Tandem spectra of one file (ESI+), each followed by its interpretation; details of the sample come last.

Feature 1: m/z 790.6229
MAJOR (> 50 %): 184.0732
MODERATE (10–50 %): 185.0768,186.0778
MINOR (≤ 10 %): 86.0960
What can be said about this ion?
Unknown. Retention 33.5 min.

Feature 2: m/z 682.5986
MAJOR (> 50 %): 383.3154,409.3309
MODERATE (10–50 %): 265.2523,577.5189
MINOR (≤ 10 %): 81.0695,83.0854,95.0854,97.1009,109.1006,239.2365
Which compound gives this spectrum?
Ion C41H80NO6+, likely [M+NH4]+ of C41H76O6; structure open. (p = 0.98). Retention 33.5 min.
Fragment ions: 577.5189 C37H69O4+; 409.3309 C25H45O4+; 383.3154 C23H43O4+; 265.2523 C18H33O+; 239.2365 C16H31O+; 109.1006 C8H13+; 97.1009 C7H13+; 95.0854 C7H11+; 83.0854 C6H11+; 81.0695 C6H9+

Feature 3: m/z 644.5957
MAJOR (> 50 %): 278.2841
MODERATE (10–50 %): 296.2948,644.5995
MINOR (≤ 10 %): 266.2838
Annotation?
[M+Na]+ of Cer 40:1;O2, C40H79NO3. This ion alone may not settle the call. (p = 0.92). Retention 33.5 min.
Fragment ions: 644.5995 precursor; 296.2948 C19H38NO+; 278.2841 C19H36N+; 266.2838 C18H36N+

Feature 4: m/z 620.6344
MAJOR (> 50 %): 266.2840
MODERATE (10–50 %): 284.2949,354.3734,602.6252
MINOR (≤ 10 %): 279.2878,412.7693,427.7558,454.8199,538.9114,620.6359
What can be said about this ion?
Ion formula C41H82NO2+; adduct and structure open. Class: Sphingolipids. (p = 1.00). Retention 33.7 min.
Fragment ions: 620.6359 precursor; 354.3734 C23H48NO+; 284.2949 C18H38NO+; 266.2840 C18H36N+
Chance of each structure for C41H81NO2 [M+H]+: 21% CCCCCCCCCCCCCC=CC(O)C(C)NC(=O)CCCCCCCCCCCCCCCCCCCCCC (in silico); 79% none of these

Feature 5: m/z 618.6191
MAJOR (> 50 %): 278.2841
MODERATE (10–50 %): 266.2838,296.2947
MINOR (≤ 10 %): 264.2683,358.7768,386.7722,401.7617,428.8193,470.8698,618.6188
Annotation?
Ion formula C41H80NO2+; adduct and structure open. Class: Sphingolipids. (p = 1.00). Retention 33.7 min.
Fragment ions: 618.6188 precursor; 296.2947 C19H38NO+; 278.2841 C19H36N+; 266.2838 C18H36N+; 264.2683 C18H34N+

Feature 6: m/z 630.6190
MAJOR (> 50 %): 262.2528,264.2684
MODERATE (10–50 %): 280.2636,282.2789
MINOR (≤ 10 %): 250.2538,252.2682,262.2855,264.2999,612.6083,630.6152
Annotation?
[M+H-H2O]+ of Cer 42:2;O2, C42H81NO3 (rule-based lipid annotation). Retention 33.8 min.
Fragment ions: 630.6152 precursor; 282.2789 C18H36NO+; 280.2636 C18H34NO+; 264.2684 C18H34N+; 262.2528 C18H32N+; 252.2682 C17H34N+

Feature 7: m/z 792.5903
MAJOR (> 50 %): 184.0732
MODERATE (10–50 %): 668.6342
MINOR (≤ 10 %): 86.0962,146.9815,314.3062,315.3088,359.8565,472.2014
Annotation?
Ion C46H83NO7P+, likely [M+H]+ of C46H82NO7P; structure open. (p = 0.95). Retention 33.8 min.
Fragment ions: 668.6342 C45H82NO2+; 184.0732 C5H15NO4P+; 86.0962 C5H12N+

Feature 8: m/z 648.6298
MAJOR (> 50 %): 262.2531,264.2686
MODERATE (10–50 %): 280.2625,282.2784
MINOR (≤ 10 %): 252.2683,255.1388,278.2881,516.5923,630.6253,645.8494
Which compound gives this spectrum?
Level 3: Cer 42:2;O2 | C42H81NO3 | [M+H]+. Only the total of carbons and double bonds is known. Retention 33.8 min.
Fragment ions: 282.2784 C18H36NO+; 280.2625 C18H34NO+; 264.2686 C18H34N+; 262.2531 C18H32N+; 252.2683 C17H34N+

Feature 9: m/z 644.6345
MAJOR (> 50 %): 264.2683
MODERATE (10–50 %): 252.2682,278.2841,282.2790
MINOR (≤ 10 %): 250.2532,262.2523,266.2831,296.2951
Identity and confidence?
Head-group and chain ions give ceramide: Cer 18:1;O2/25:1, C43H83NO3, [M+H-H2O]+. Retention 33.9 min.
Fragment ions: 282.2790 C18H36NO+; 278.2841 C19H36N+; 264.2683 C18H34N+; 262.2523 C18H32N+; 252.2682 C17H34N+

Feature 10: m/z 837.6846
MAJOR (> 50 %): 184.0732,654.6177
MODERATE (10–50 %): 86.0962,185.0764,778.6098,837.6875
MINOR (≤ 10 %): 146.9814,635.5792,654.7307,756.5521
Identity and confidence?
Ion formula C47H95N2NaO6P+; adduct and structure open. (p = 0.94). Retention 34.0 min.
Fragment ions: 837.6875 precursor; 654.6177 C44H80NO2+; 146.9814 C2H5NaO4P+; 86.0962 C5H12N+

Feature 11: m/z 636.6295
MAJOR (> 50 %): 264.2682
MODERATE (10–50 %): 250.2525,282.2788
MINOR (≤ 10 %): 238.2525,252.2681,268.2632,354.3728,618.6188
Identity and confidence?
ceramide; Cer 18:1;O2/23:0; C41H81NO3; [M+H]+. Retention 34.1 min.
Fragment ions: 618.6188 C41H80NO2+ loss of H2O; 282.2788 C18H36NO+; 268.2632 C17H34NO+; 264.2682 C18H34N+; 252.2681 C17H34N+; 250.2525 C17H32N+

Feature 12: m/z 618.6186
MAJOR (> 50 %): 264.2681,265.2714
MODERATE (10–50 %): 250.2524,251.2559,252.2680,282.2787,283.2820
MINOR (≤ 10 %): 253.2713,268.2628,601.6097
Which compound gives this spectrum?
Level 3: Cer 18:1;O2/23:0 | C41H81NO3 | [M+H-H2O]+. Retention 34.1 min.
Fragment ions: 282.2787 C18H36NO+; 264.2681 C18H34N+; 252.2680 C17H34N+; 250.2524 C17H32N+

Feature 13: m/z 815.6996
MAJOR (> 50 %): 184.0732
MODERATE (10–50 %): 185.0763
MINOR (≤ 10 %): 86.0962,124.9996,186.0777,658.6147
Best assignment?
[M+H]+ of SM 42:1;O2, C47H95N2O6P (rule-based lipid annotation). Sum composition; the individual chains are not resolved. Retention 34.2 min.
Fragment ions: 184.0732 C5H15NO4P+; 86.0962 C5H12N+

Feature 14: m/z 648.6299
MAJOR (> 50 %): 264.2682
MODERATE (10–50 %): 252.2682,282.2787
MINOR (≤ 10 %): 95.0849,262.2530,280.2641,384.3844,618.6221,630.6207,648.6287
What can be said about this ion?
Fragments are those of a ceramide. Mass fits Cer 18:1;O2/24:1, C42H81NO3, as [M+H]+. Retention 34.2 min.
Fragment ions: 648.6287 precursor; 282.2787 C18H36NO+; 264.2682 C18H34N+; 262.2530 C18H32N+; 252.2682 C17H34N+

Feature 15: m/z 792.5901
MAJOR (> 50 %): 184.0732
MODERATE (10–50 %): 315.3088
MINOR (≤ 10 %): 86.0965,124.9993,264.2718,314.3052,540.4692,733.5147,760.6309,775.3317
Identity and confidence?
Ion C46H83NO7P+, likely [M+H]+ of C46H82NO7P; structure open. (p = 1.00). Retention 34.3 min.
Fragment ions: 314.3052 C19H40NO2+; 184.0732 C5H15NO4P+; 124.9993 C2H6O4P+; 86.0965 C5H12N+

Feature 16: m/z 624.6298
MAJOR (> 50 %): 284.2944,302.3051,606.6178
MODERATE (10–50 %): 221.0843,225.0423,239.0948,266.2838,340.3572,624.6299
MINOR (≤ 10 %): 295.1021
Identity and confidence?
Tentative: Cer 40:0;O2 (C40H81NO3, [M+H]+). Retention 34.3 min.
Fragment ions: 624.6299 precursor; 606.6178 C40H80NO2+ loss of H2O; 340.3572 C22H46NO+; 302.3051 C18H40NO2+; 284.2944 C18H38NO+; 266.2838 C18H36N+

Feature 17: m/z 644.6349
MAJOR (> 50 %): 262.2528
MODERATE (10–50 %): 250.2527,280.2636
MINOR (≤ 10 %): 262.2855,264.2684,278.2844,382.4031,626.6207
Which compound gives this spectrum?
Ion formula C43H82NO2+; adduct and structure open. (p = 0.97). Retention 34.3 min.
Fragment ions: 280.2636 C18H34NO+; 278.2844 C19H36N+; 264.2684 C18H34N+; 262.2528 C18H32N+; 250.2527 C17H32N+

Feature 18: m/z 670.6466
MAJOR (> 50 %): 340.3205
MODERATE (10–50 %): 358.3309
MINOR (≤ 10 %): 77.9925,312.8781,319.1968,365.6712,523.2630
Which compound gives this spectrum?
Not annotated. Retention 34.5 min.

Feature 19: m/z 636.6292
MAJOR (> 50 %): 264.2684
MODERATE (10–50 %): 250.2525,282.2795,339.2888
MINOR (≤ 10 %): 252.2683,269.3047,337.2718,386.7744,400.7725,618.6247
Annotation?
Head-group and chain ions give ceramide: Cer 18:1;O2/23:0, C41H81NO3, [M+H]+. Double-bond positions are not determined. Retention 34.5 min.
Fragment ions: 339.2888 C21H39O3+; 337.2718 C21H37O3+; 264.2684 C18H34N+; 252.2683 C17H34N+; 250.2525 C17H32N+

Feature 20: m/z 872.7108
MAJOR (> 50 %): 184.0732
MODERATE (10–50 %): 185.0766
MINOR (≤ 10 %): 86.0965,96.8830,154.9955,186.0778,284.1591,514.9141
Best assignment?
Fragments are those of a phosphatidylcholine. Mass fits PC 42:1, C50H98NO8P, as [M+H]+. Retention 34.6 min.
Fragment ions: 184.0732 C5H15NO4P+

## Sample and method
Source: Homo sapiens
MS platform: Orbitrap Eclipse
Material: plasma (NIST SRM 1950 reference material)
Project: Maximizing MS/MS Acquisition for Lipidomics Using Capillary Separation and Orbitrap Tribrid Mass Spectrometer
Keywords: lipidomics, nanoLC, tribrid instrument
